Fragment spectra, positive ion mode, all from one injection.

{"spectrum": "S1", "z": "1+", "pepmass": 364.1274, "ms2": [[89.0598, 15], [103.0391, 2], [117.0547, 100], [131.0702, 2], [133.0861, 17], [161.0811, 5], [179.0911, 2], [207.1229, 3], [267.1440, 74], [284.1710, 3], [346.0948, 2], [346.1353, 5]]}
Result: C11H26NO10S+; most likely C11H22O10S as [M+NH4]+. No structure assigned. Likely class: Organic sulfuric acids and derivatives. RT 172 s.
Possible structures for C11H22O10S [M+NH4]+ (probability): COC(=O)COCCOCCOCCOCCOS(=O)(=O)O (in silico): 0.22; not listed: 0.78
Fragment ions: 89.0598 C4H9O2+; 117.0547 C5H9O3+; 133.0861 C6H13O3+; 161.0811 C7H13O4+; 267.1440 C11H23O7+ loss of H3NO3S

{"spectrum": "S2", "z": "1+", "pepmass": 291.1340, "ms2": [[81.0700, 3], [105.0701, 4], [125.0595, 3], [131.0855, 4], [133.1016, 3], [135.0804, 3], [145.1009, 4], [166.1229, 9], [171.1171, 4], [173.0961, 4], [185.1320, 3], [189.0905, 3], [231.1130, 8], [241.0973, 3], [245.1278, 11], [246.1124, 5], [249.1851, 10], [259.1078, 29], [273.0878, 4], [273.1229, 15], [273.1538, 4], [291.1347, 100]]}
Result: Composition C15H19N2O4+; not identified further. RT 168 s.
Fragment ions: 81.0700 C6H9+; 105.0701 C8H9+; 125.0595 C7H9O2+; 131.0855 C10H11+; 133.1016 C10H13+; 135.0804 C9H11O+; 145.1009 C11H13+; 166.1229 C10H16NO+; 171.1171 C13H15+; 173.0961 C12H13O+; 185.1320 C14H17+; 189.0905 C12H13O2+; 231.1130 C13H15N2O2+ loss of C2H4O2; 241.0973 C14H13N2O2+ loss of CH6O2; 245.1278 C14H17N2O2+ loss of CH2O2; 246.1124 C14H16NO3+ loss of CH3NO; 259.1078 C14H15N2O3+ loss of CH4O; 273.1229 C15H17N2O3+ loss of H2O; 291.1347 C15H19N2O4+ (precursor)

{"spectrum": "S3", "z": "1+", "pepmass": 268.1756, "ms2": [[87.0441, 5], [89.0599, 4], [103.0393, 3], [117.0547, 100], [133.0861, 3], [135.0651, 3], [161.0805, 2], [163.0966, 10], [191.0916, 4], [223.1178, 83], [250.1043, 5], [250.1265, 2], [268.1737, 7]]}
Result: C11H26NO6+; most likely C11H22O6 as [M+NH4]+. No structure assigned. Likely class: Carboxylic acids and derivatives. RT 169 s.
Possible structures for C11H22O6 [M+NH4]+ (probability): methyl 2-[2-[2-(2-ethoxyethoxy)ethoxy]ethoxy]acetate, CCOCCOCCOCCOCC(=O)OC: 0.11; not listed: 0.89
Fragment ions: 87.0441 C4H7O2+; 89.0599 C4H9O2+; 117.0547 C5H9O3+; 163.0966 C7H15O4+; 191.0916 C8H15O5+ loss of C3H11NO; 223.1178 C9H19O6+ loss of C2H7N; 268.1737 C11H26NO6+ (precursor)

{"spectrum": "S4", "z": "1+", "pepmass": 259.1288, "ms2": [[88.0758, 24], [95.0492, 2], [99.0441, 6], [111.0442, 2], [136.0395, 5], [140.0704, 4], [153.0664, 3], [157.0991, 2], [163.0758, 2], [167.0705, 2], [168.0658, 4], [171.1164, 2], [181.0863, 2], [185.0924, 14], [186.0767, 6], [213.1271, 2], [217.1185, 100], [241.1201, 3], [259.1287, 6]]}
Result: C11H19N2O5+; most likely C11H18N2O5 as [M+H]+. No structure assigned. RT 170 s.
Fragment ions: 88.0758 C4H10NO+; 99.0441 C5H7O2+; 136.0395 C7H6NO2+; 140.0704 C7H10NO2+; 185.0924 C8H13N2O3+ loss of C3H6O2; 186.0767 C8H12NO4+ loss of C3H7NO; 217.1185 C9H17N2O4+ loss of C2H2O; 259.1287 C11H19N2O5+ (precursor)

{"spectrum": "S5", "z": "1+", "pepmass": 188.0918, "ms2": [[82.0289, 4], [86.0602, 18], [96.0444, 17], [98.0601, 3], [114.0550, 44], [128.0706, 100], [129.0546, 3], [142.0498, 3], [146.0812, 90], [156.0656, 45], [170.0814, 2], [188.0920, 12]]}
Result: C8H14NO4+; most likely C8H13NO4 as [M+H]+. No structure assigned. RT 170 s.
Possible structures for C8H13NO4 [M+H]+ (probability): methyl (2S,4R)-1-acetyl-4-hydroxypyrrolidine-2-carboxylate, COC(=O)C1CC(O)CN1C(C)=O: 0.09; methyl (Z)-2-acetamido-4-methoxybut-2-enoate, COCC=C(NC(C)=O)C(=O)OC: 0.06; not listed: 0.85
Fragment ions: 82.0289 C4H4NO+; 86.0602 C4H8NO+; 96.0444 C5H6NO+ loss of C3H8O3; 114.0550 C5H8NO2+ loss of C3H6O2; 128.0706 C6H10NO2+ loss of C2H4O2; 146.0812 C6H12NO3+ loss of C2H2O; 156.0656 C7H10NO3+ loss of CH4O; 188.0920 C8H14NO4+ (precursor)

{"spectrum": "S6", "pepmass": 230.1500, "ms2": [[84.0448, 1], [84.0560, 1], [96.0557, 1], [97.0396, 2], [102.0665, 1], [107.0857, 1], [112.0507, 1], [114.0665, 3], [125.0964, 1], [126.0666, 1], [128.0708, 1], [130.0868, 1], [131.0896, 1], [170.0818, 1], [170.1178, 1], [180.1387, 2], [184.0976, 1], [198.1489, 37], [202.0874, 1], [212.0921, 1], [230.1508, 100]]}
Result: Unknown. RT 170 s.

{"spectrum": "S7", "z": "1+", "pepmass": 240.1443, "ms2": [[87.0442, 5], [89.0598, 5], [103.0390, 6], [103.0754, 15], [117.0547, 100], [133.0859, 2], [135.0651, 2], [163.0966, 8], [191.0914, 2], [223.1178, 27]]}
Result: Composition C9H22NO6+; not identified further. Likely class: Carboxylic acids and derivatives. RT 171 s.
Fragment ions: 87.0442 C4H7O2+; 89.0598 C4H9O2+; 103.0390 C4H7O3+; 103.0754 C5H11O2+; 117.0547 C5H9O3+; 163.0966 C7H15O4+ loss of C2H7NO2; 223.1178 C9H19O6+ loss of NH3

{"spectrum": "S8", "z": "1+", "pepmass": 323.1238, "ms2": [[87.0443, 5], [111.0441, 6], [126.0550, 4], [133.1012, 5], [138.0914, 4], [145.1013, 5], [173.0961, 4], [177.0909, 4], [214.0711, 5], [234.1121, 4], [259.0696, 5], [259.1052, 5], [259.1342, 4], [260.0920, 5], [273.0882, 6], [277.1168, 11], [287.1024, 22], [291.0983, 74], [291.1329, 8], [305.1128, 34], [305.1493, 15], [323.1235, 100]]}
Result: Composition C15H19N2O6+; not identified further. RT 170 s.
Fragment ions: 87.0443 C4H7O2+; 111.0441 C6H7O2+; 126.0550 C6H8NO2+; 133.1012 C10H13+; 138.0914 C8H12NO+; 145.1013 C11H13+; 173.0961 C12H13O+; 177.0909 C11H13O2+; 214.0711 C9H12NO5+; 234.1121 C13H16NO3+ loss of C2H3NO3; 260.0920 C14H14NO4+ loss of CH5NO2; 273.0882 C14H13N2O4+ loss of CH6O2; 287.1024 C15H15N2O4+ loss of 2 H2O; 291.0983 C14H15N2O5+ loss of CH4O; 305.1128 C15H17N2O5+ loss of H2O; 323.1235 C15H19N2O6+ (precursor)

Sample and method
Source given for the study: environmental samples
MS platform: Q Exactive
Study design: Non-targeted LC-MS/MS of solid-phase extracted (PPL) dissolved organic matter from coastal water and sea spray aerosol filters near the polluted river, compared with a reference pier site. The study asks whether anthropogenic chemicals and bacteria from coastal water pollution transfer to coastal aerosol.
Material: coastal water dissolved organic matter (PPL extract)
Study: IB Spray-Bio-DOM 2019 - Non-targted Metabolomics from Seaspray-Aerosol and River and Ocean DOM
